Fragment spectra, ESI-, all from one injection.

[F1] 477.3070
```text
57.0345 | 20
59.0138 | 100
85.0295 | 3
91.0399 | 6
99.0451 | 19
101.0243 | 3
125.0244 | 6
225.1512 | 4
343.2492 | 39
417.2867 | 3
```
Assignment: The ion is best explained as C24H45O9-. Collision energy 27.5.
Fragment ions: 343.2492 = C19H35O5- (C5H10O4 lost); 125.0244 = C6H5O3-; 99.0451 = C5H7O2-; 91.0399 = C3H7O3-; 59.0138 = C2H3O2-; 57.0345 = C3H5O-

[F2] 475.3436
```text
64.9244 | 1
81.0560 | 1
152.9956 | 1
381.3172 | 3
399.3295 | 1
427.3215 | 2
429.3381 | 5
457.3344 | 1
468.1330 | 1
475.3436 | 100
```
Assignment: Best ion formula, uncertain: C29H47O5-. Collision energy 27.5.
Fragment ions: 475.3436 = precursor; 457.3344 = C29H45O4- (H2O lost); 429.3381 = C28H45O3- (CH2O2 lost); 427.3215 = C28H43O3- (CH4O2 lost); 381.3172 = C27H41O- (C2H6O4 lost)

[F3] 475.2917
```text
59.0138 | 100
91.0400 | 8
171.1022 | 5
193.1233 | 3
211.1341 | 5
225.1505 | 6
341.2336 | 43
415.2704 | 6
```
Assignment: The ion is best explained as C24H43O9-. Collision energy 27.5.
Fragment ions: 415.2704 = C22H39O7- (C2H4O2 lost); 341.2336 = C19H33O5- (C5H10O4 lost); 225.1505 = C13H21O3-; 211.1341 = C12H19O3-; 171.1022 = C9H15O3-; 91.0400 = C3H7O3-; 59.0138 = C2H3O2-

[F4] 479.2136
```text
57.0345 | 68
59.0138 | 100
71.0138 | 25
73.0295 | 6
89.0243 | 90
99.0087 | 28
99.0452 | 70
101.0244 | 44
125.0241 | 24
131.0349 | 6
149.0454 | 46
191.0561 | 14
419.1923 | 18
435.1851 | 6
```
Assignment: Ion formula C21H35O12-; adduct and structure open. Collision energy 27.5.
Fragment ions: 419.1923 = C19H31O10- (C2H4O2 lost); 191.0561 = C7H11O6-; 149.0454 = C5H9O5-; 131.0349 = C5H7O4-; 125.0241 = C6H5O3-; 101.0244 = C4H5O3-; 99.0452 = C5H7O2-; 99.0087 = C4H3O3-; 89.0243 = C3H5O3-; 73.0295 = C3H5O2-; 71.0138 = C3H3O2-; 59.0138 = C2H3O2-; 57.0345 = C3H5O-

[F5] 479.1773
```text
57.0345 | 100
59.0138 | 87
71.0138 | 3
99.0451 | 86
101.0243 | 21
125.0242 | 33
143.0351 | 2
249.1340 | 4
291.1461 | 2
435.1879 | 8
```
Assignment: Ion formula C20H31O13-; adduct and structure open. Collision energy 27.5.
Fragment ions: 435.1879 = C19H31O11- (CO2 lost); 125.0242 = C6H5O3-; 101.0243 = C4H5O3-; 99.0451 = C5H7O2-; 59.0138 = C2H3O2-; 57.0345 = C3H5O-

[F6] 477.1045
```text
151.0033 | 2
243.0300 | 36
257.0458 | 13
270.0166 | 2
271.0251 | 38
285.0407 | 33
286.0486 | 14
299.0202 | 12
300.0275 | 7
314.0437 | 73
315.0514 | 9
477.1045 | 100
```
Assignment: Isorhamnetin-3-O-glucoside, C22H22O12, [M-H]-, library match (level 2). SMILES COc1cc(-c2oc3cc(O)cc(O)c3c(=O)c2OC2OC(CO)C(O)C(O)C2O)ccc1O No standard was run, so an isomer is possible. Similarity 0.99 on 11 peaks. Collision energy 27.5.
Fragment ions: 477.1045 = precursor; 315.0514 = C16H11O7- (C6H10O5 lost); 314.0437 = C16H10O7-•; 286.0486 = C15H10O6-•; 285.0407 = C15H9O6- (C7H12O6 lost); 257.0458 = C14H9O5-; 243.0300 = C13H7O5-

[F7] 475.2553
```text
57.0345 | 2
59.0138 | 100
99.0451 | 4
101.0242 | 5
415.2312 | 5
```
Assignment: Best ion formula, uncertain: C23H39O10-. Collision energy 27.5.
Fragment ions: 101.0242 = C4H5O3-; 99.0451 = C5H7O2-; 59.0138 = C2H3O2-

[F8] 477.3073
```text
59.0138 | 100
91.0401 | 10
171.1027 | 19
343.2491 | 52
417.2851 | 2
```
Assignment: The ion is best explained as C24H45O9-. Collision energy 27.5.
Fragment ions: 343.2491 = C19H35O5- (C5H10O4 lost); 171.1027 = C9H15O3-; 91.0401 = C3H7O3-; 59.0138 = C2H3O2-

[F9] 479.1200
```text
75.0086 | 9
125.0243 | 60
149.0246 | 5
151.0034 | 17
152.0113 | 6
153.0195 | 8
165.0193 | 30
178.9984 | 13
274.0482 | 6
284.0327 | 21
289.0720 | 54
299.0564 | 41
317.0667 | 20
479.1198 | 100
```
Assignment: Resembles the [M-H]- spectrum of Hovetrichoside C (O=C1c2c(OC3OC(CO)C(O)C(O)C3O)cc(O)cc2OC1(O)Cc1ccc(O)cc1, m/z 449.1089); the precursor differs by +CH2O. (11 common, 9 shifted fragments) So [M-H]- of C22H24O12. Treat the relationship as a lead only. Collision energy 27.5.
Fragment ions: 479.1198 = precursor; 317.0667 = C16H13O7- (C6H10O5 lost); 299.0564 = C16H11O6- (C6H12O6 lost); 289.0720 = C15H13O6- (C7H10O6 lost); 153.0195 = C7H5O4-; 152.0113 = C7H4O4-•; 149.0246 = C8H5O3-; 125.0243 = C6H5O3-; 75.0086 = C2H3O3-

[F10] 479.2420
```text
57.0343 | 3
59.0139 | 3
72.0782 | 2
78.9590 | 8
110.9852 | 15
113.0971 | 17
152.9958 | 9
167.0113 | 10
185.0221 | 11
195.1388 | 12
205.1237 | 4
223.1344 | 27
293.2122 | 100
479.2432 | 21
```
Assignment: Formula only (level 4): C22H41O9P, [M-H]-. Collision energy 27.5.
Fragment ions: 479.2432 = precursor; 293.2122 = C18H29O3- (C4H11O6P lost); 223.1344 = C13H19O3-; 195.1388 = C12H19O2-; 185.0221 = C4H10O6P-; 167.0113 = C4H8O5P-; 152.9958 = C3H6O5P-; 113.0971 = C7H13O-; 110.9852 = CH4O4P-; 78.9590 = O3P-

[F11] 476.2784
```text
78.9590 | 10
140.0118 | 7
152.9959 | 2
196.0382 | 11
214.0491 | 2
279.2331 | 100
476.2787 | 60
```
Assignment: [M-H]- of LPE 18:2, C23H44NO7P (rule-based lipid annotation). The chain is known only by its carbons and double bonds. Collision energy 27.5.
Fragment ions: 476.2787 = precursor; 279.2331 = C18H31O2- (C5H12NO5P lost); 196.0382 = C5H11NO5P-; 140.0118 = C2H7NO4P-; 78.9590 = O3P-

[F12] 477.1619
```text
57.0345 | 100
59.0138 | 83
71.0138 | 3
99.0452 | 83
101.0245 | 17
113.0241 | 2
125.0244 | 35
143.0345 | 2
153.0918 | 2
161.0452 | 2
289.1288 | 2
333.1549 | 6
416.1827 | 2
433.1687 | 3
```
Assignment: Ion formula C20H29O13-; adduct and structure open. Collision energy 27.5.
Fragment ions: 333.1549 = C15H25O8- (C5H4O5 lost); 125.0244 = C6H5O3-; 101.0245 = C4H5O3-; 99.0452 = C5H7O2-; 59.0138 = C2H3O2-; 57.0345 = C3H5O-

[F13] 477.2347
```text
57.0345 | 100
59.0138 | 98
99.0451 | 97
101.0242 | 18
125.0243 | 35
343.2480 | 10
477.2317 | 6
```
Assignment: Likely formula C22H38O11 ([M-H]-, ion C22H37O11-). Collision energy 27.5.
Fragment ions: 477.2317 = precursor; 125.0243 = C6H5O3-; 101.0242 = C4H5O3-; 99.0451 = C5H7O2-; 59.0138 = C2H3O2-; 57.0345 = C3H5O-

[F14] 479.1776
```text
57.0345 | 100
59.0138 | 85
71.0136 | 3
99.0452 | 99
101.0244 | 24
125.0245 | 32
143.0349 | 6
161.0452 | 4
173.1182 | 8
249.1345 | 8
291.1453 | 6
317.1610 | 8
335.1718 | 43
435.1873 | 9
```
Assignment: Likely formula C20H32O13 ([M-H]-, ion C20H31O13-). Collision energy 27.5.
Fragment ions: 435.1873 = C19H31O11- (CO2 lost); 335.1718 = C15H27O8- (C5H4O5 lost); 317.1610 = C15H25O7- (C5H6O6 lost); 291.1453 = C13H23O7- (C7H8O6 lost); 249.1345 = C11H21O6-; 173.1182 = C9H17O3-; 143.0349 = C6H7O4-; 125.0245 = C6H5O3-; 101.0244 = C4H5O3-; 99.0452 = C5H7O2-; 59.0138 = C2H3O2-; 57.0345 = C3H5O-

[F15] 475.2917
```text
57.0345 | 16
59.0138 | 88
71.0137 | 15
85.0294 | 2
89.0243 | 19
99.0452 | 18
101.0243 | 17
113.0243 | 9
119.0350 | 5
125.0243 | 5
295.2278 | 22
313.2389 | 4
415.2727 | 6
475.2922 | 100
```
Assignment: Ion formula C24H43O9-; adduct and structure open. Collision energy 27.5.
Fragment ions: 475.2922 = precursor; 313.2389 = C18H33O4- (C6H10O5 lost); 295.2278 = C18H31O3- (C6H12O6 lost); 125.0243 = C6H5O3-; 119.0350 = C4H7O4-; 113.0243 = C5H5O3-; 101.0243 = C4H5O3-; 99.0452 = C5H7O2-; 89.0243 = C3H5O3-; 71.0137 = C3H3O2-; 59.0138 = C2H3O2-; 57.0345 = C3H5O-

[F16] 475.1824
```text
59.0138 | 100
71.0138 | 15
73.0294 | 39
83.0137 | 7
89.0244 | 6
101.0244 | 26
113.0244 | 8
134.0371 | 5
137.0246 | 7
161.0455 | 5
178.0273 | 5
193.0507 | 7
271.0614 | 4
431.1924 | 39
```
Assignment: Ion formula C21H31O12-; adduct and structure open. Collision energy 27.5.
Fragment ions: 431.1924 = C20H31O10- (CO2 lost); 193.0507 = C10H9O4-; 161.0455 = C6H9O5-; 137.0246 = C7H5O3-; 113.0244 = C5H5O3-; 101.0244 = C4H5O3-; 89.0244 = C3H5O3-; 83.0137 = C4H3O2-; 73.0294 = C3H5O2-; 71.0138 = C3H3O2-; 59.0138 = C2H3O2-

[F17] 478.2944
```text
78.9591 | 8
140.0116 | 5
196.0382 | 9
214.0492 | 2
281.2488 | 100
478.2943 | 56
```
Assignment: LPE 18:1, C23H46NO7P, [M-H]-; lysophosphatidylethanolamine by its class-specific fragments. Collision energy 27.5.
Fragment ions: 478.2943 = precursor; 281.2488 = C18H33O2- (C5H12NO5P lost); 196.0382 = C5H11NO5P-; 140.0116 = C2H7NO4P-; 78.9591 = O3P-

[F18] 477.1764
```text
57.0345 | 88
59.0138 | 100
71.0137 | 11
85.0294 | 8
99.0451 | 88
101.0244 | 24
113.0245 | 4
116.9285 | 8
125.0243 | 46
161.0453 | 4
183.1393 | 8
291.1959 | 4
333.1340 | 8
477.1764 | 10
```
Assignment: Likely formula C24H30O10 ([M-H]-, ion C24H29O10-). Collision energy 27.5.
Fragment ions: 477.1764 = precursor; 333.1340 = C18H21O6- (C6H8O4 lost); 183.1393 = C11H19O2-; 161.0453 = C6H9O5-; 125.0243 = C6H5O3-; 113.0245 = C5H5O3-; 101.0244 = C4H5O3-; 99.0451 = C5H7O2-; 85.0294 = C4H5O2-; 71.0137 = C3H3O2-; 59.0138 = C2H3O2-; 57.0345 = C3H5O-

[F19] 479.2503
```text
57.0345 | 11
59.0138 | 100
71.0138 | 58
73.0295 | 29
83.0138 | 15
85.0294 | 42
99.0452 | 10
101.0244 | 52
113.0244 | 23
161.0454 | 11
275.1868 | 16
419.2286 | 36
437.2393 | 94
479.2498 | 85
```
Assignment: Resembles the [M+CH3COO]- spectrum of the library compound (CC(O)C=CC1C(C)C(OC2OC(CO)C(O)C(O)C2O)C(O)CC1(C)C, m/z 449.2392); the precursor differs by +CH2O. (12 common, 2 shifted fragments) So [M+CH3COO]- of C20H36O9. Treat the relationship as a lead only. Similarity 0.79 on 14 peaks. Collision energy 27.5.
Fragment ions: 479.2498 = precursor; 419.2286 = C20H35O9- (C2H4O2 lost); 161.0454 = C6H9O5-; 113.0244 = C5H5O3-; 101.0244 = C4H5O3-; 85.0294 = C4H5O2-; 83.0138 = C4H3O2-; 73.0295 = C3H5O2-; 71.0138 = C3H3O2-; 59.0138 = C2H3O2-

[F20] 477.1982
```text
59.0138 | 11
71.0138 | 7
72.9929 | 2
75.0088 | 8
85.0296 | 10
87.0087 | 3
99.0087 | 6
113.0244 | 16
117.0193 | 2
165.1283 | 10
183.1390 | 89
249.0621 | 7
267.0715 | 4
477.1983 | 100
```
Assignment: Ion formula C21H33O12-; adduct and structure open. Collision energy 27.5.
Fragment ions: 477.1983 = precursor; 249.0621 = C9H13O8-; 183.1390 = C11H19O2-; 165.1283 = C11H17O-; 113.0244 = C5H5O3-; 99.0087 = C4H3O3-; 85.0296 = C4H5O2-; 75.0088 = C2H3O3-; 71.0138 = C3H3O2-; 59.0138 = C2H3O2-

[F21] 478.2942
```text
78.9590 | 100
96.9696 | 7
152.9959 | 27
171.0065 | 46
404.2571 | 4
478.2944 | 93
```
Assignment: Likely formula C23H46NO7P ([M-H]-, ion C23H45NO7P-). Likely class: Glycerophospholipids. Collision energy 27.5.
Fragment ions: 478.2944 = precursor; 404.2571 = C20H39NO5P- (C3H6O2 lost); 171.0065 = C3H8O6P-; 152.9959 = C3H6O5P-; 96.9696 = H2O4P-; 78.9590 = O3P-
Chance of each structure for C23H46NO7P [M-H]-: GP-NAE 18:1, CCCCCCCCC=CCCCCCCCC(=O)NCCOP(=O)(O)OCC(O)CO, p=49%; CCCCCCCCC=CCCCCCCCC(=O)C(CN)OP(=O)(O)OCC(O)CO, p=8%; not listed, p=43%

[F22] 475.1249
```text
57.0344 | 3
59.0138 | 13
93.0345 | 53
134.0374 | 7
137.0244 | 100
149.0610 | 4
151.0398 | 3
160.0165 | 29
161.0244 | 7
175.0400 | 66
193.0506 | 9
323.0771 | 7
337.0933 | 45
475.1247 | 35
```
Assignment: Ion formula C23H23O11-; adduct and structure open. Collision energy 27.5.
Fragment ions: 475.1247 = precursor; 337.0933 = C16H17O8- (C7H6O3 lost); 323.0771 = C15H15O8- (C8H8O3 lost); 193.0506 = C10H9O4-; 175.0400 = C10H7O3-; 161.0244 = C9H5O3-; 137.0244 = C7H5O3-; 93.0345 = C6H5O-; 59.0138 = C2H3O2-

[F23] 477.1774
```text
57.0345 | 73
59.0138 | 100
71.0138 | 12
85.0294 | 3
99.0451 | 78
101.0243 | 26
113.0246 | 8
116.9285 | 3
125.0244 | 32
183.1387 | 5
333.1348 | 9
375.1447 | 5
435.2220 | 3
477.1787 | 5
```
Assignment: Likely formula C24H30O10 ([M-H]-, ion C24H29O10-). Collision energy 27.5.
Fragment ions: 477.1787 = precursor; 375.1447 = C20H23O7- (C4H6O3 lost); 333.1348 = C18H21O6- (C6H8O4 lost); 183.1387 = C11H19O2-; 125.0244 = C6H5O3-; 113.0246 = C5H5O3-; 101.0243 = C4H5O3-; 99.0451 = C5H7O2-; 71.0138 = C3H3O2-; 59.0138 = C2H3O2-; 57.0345 = C3H5O-

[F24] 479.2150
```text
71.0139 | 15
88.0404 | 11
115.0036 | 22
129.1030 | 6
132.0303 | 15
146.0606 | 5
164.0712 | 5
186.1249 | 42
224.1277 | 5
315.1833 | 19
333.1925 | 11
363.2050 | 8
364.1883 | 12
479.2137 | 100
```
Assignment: Likely formula C22H32N4O8 ([M-H]-, ion C22H31N4O8-). Likely class: Polypeptides. Collision energy 27.5.
Fragment ions: 479.2137 = precursor; 364.1883 = C18H26N3O5- (C4H5NO3 lost); 363.2050 = C18H27N4O4- (C4H4O4 lost); 315.1833 = C17H23N4O2- (C5H8O6 lost); 186.1249 = C8H16N3O2-; 164.0712 = C9H10NO2-; 146.0606 = C9H8NO-; 132.0303 = C4H6NO4-; 129.1030 = C6H13N2O-; 115.0036 = C4H3O4-; 88.0404 = C3H6NO2-; 71.0139 = C3H3O2-

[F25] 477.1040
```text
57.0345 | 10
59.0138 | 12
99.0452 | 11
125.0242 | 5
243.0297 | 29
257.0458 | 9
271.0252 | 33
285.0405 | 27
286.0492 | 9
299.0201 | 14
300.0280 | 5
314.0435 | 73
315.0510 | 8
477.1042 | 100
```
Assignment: [M-H]- of Isorhamnetin-3-O-glucoside (C22H22O12); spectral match. COc1cc(-c2oc3cc(O)cc(O)c3c(=O)c2OC2OC(CO)C(O)C(O)C2O)ccc1O No standard was run, so an isomer is possible. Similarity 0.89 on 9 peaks. Collision energy 27.5.
Fragment ions: 477.1042 = precursor; 315.0510 = C16H11O7- (C6H10O5 lost); 314.0435 = C16H10O7-•; 286.0492 = C15H10O6-•; 285.0405 = C15H9O6- (C7H12O6 lost); 257.0458 = C14H9O5-; 243.0297 = C13H7O5-

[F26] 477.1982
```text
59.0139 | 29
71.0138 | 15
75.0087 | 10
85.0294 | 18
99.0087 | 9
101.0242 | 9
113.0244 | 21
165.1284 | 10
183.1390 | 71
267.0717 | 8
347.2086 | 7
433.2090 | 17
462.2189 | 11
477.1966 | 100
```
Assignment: Ion formula C21H33O12-; adduct and structure open. Collision energy 27.5.
Fragment ions: 477.1966 = precursor; 433.2090 = C20H33O10- (CO2 lost); 347.2086 = C17H31O7- (C4H2O5 lost); 267.0717 = C9H15O9-; 183.1390 = C11H19O2-; 165.1284 = C11H17O-; 113.0244 = C5H5O3-; 101.0242 = C4H5O3-; 99.0087 = C4H3O3-; 85.0294 = C4H5O2-; 75.0087 = C2H3O3-; 71.0138 = C3H3O2-; 59.0139 = C2H3O2-

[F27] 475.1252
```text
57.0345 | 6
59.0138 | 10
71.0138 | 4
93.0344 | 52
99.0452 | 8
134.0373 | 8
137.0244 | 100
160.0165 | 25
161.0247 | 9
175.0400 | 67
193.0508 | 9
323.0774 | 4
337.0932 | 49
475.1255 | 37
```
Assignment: Ion formula C23H23O11-; adduct and structure open. Collision energy 27.5.
Fragment ions: 475.1255 = precursor; 337.0932 = C16H17O8- (C7H6O3 lost); 323.0774 = C15H15O8- (C8H8O3 lost); 193.0508 = C10H9O4-; 175.0400 = C10H7O3-; 161.0247 = C9H5O3-; 137.0244 = C7H5O3-; 99.0452 = C5H7O2-; 93.0344 = C6H5O-; 59.0138 = C2H3O2-; 57.0345 = C3H5O-

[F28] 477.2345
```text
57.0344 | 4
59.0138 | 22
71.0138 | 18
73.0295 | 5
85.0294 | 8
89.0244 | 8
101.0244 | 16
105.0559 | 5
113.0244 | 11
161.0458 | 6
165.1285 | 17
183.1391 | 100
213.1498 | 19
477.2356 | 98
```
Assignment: Ion formula C22H37O11-; adduct and structure open. Collision energy 27.5.
Fragment ions: 477.2356 = precursor; 213.1498 = C12H21O3-; 183.1391 = C11H19O2-; 165.1285 = C11H17O-; 161.0458 = C6H9O5-; 113.0244 = C5H5O3-; 105.0559 = C4H9O3-; 101.0244 = C4H5O3-; 89.0244 = C3H5O3-; 85.0294 = C4H5O2-; 73.0295 = C3H5O2-; 71.0138 = C3H3O2-; 59.0138 = C2H3O2-; 57.0344 = C3H5O-

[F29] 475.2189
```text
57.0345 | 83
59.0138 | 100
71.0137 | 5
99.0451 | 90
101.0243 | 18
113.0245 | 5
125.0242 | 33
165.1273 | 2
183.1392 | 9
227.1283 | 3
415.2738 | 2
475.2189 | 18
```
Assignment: Ion formula C22H35O11-; adduct and structure open. Collision energy 27.5.
Fragment ions: 475.2189 = precursor; 183.1392 = C11H19O2-; 125.0242 = C6H5O3-; 113.0245 = C5H5O3-; 101.0243 = C4H5O3-; 99.0451 = C5H7O2-; 71.0137 = C3H3O2-; 59.0138 = C2H3O2-; 57.0345 = C3H5O-

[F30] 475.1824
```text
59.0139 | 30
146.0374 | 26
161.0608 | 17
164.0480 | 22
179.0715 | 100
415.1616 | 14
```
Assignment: Ion formula C21H31O12-; adduct and structure open. Collision energy 27.5.
Fragment ions: 415.1616 = C19H27O10- (C2H4O2 lost); 179.0715 = C10H11O3-; 164.0480 = C9H8O3-•; 161.0608 = C10H9O2-; 146.0374 = C9H6O2-•; 59.0139 = C2H3O2-

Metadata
Source given for the study: Astragalus membranaceus
Acquired on: Q Exactive
Project: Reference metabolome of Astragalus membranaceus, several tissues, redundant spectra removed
